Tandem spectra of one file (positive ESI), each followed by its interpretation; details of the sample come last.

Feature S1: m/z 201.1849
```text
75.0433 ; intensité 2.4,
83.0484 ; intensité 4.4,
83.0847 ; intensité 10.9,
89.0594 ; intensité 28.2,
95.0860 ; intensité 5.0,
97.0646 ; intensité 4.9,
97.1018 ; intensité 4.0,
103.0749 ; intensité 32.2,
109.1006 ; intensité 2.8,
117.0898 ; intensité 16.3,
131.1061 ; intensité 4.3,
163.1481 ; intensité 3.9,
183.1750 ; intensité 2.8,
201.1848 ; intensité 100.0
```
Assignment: Ion formula C12H25O2+; adduct and structure open. Class: Fatty Acyls. Confidence 1.00. Elutes at 305 s.
Peak assignments: m/z 201.1848 precursor; m/z 183.1750 C12H23O+ loss of H2O; m/z 131.1061 C7H15O2+ loss of C5H10; m/z 117.0898 C6H13O2+ loss of C6H12; m/z 109.1006 C8H13+ loss of C4H12O2; m/z 103.0749 C5H11O2+ loss of C7H14; m/z 97.1018 C7H13+; m/z 97.0646 C6H9O+; m/z 95.0860 C7H11+; m/z 83.0847 C6H11+; m/z 83.0484 C5H7O+; m/z 75.0433 C3H7O2+

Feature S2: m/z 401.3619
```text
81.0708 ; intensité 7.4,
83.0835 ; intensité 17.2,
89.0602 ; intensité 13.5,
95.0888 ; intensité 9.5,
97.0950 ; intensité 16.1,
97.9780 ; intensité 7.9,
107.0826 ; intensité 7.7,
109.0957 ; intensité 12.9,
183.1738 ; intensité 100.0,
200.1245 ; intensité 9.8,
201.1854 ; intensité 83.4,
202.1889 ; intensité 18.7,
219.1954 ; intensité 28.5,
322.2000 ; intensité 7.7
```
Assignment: Ion formula C24H49O4+; adduct and structure open. Confidence 0.97. Elutes at 306 s.
Peak assignments: m/z 219.1954 C12H27O3+; m/z 201.1854 C12H25O2+; m/z 183.1738 C12H23O+; m/z 81.0708 C6H9+

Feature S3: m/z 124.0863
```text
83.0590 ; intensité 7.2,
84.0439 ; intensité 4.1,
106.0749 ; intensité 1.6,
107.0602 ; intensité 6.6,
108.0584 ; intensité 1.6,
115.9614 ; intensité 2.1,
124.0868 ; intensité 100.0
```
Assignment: Ion formula C6H10N3+; adduct and structure open. Class: Diazines. Confidence 1.00. Elutes at 483 s.
Peak assignments: m/z 124.0868 precursor; m/z 107.0602 C6H7N2+ loss of NH3; m/z 83.0590 C4H7N2+ loss of C2H3N

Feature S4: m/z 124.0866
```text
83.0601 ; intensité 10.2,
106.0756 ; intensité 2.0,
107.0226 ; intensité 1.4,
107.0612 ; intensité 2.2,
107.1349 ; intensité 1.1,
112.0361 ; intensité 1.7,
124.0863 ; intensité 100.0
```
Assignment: Ion formula C6H10N3+; adduct and structure open. Confidence 1.00. Elutes at 488 s.
Peak assignments: m/z 124.0863 precursor; m/z 107.0612 C6H7N2+ loss of NH3; m/z 83.0601 C4H7N2+ loss of C2H3N

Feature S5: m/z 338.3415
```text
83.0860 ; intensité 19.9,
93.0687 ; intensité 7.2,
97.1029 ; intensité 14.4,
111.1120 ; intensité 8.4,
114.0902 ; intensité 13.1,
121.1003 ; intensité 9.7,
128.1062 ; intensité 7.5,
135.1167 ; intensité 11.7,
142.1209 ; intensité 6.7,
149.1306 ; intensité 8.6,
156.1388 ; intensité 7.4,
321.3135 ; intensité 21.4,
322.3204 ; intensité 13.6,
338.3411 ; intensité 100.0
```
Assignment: C22H44NO+; most likely C22H43NO as [M+H]+. No structure assigned. Class: Fatty Acyls. Confidence 0.92. Elutes at 464 s.
Peak assignments: m/z 338.3411 precursor; m/z 321.3135 C22H41O+ loss of NH3; m/z 156.1388 C9H18NO+; m/z 135.1167 C10H15+; m/z 128.1062 C7H14NO+; m/z 121.1003 C9H13+; m/z 114.0902 C6H12NO+; m/z 93.0687 C7H9+; m/z 83.0860 C6H11+

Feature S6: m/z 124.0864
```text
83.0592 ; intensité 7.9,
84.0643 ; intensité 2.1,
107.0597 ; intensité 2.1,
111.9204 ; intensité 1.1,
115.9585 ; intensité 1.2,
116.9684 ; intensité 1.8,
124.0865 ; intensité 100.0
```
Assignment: Ion formula C6H10N3+; adduct and structure open. Class: Diazines. Confidence 1.00. Elutes at 492 s.
Peak assignments: m/z 124.0865 precursor; m/z 107.0597 C6H7N2+ loss of NH3; m/z 83.0592 C4H7N2+ loss of C2H3N

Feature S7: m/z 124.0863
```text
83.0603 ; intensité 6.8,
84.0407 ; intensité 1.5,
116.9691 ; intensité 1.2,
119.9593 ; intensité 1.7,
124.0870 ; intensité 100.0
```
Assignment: Ion formula C6H10N3+; adduct and structure open. Confidence 0.92. Elutes at 484 s.
Peak assignments: m/z 124.0870 precursor; m/z 83.0603 C4H7N2+ loss of C2H3N

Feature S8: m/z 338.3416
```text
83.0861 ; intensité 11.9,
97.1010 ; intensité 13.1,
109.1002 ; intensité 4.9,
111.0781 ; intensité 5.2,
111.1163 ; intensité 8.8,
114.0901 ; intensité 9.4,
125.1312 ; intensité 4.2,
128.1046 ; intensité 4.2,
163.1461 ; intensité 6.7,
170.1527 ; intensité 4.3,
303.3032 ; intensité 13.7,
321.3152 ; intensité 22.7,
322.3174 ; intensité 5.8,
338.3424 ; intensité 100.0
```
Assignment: C22H44NO+; most likely C22H43NO as [M+H]+. No structure assigned. Class: Fatty Acyls. Confidence 0.97. Elutes at 465 s.
Peak assignments: m/z 338.3424 precursor; m/z 321.3152 C22H41O+ loss of NH3; m/z 303.3032 C22H39+ loss of H2O + NH3; m/z 170.1527 C10H20NO+; m/z 125.1312 C9H17+; m/z 114.0901 C6H12NO+; m/z 111.1163 C8H15+; m/z 109.1002 C8H13+; m/z 97.1010 C7H13+; m/z 83.0861 C6H11+

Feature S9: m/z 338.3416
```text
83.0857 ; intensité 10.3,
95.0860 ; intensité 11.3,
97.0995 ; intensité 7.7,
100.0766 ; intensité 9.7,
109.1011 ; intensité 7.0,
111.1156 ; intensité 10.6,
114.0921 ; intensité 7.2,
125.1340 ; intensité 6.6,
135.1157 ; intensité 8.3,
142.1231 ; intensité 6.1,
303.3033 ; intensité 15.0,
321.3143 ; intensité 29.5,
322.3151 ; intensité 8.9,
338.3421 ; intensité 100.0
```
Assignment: C22H44NO+; most likely C22H43NO as [M+H]+. No structure assigned. Class: Fatty Acyls. Confidence 0.97. Elutes at 466 s.
Peak assignments: m/z 338.3421 precursor; m/z 321.3143 C22H41O+ loss of NH3; m/z 303.3033 C22H39+ loss of H2O + NH3; m/z 142.1231 C8H16NO+; m/z 135.1157 C10H15+; m/z 114.0921 C6H12NO+; m/z 111.1156 C8H15+; m/z 109.1011 C8H13+; m/z 100.0766 C5H10NO+; m/z 95.0860 C7H11+; m/z 83.0857 C6H11+

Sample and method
Species named by the depositors: Homo sapiens
Acquired on: maXis
Study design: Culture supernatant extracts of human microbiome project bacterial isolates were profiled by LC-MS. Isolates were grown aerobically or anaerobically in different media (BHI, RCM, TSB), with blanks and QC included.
Sample: medium: tryptic soy broth; extract: SPE, 100% methanol elution; method: C18 reverse phase, positive ESI, maXis Impact HD; strain: Peptoniphilus lacrimalis DNF00528; material: culture supernatant; setting: anaerobic
Dataset: HMP cultures full set
Keywords: bacteria, cultures, gut
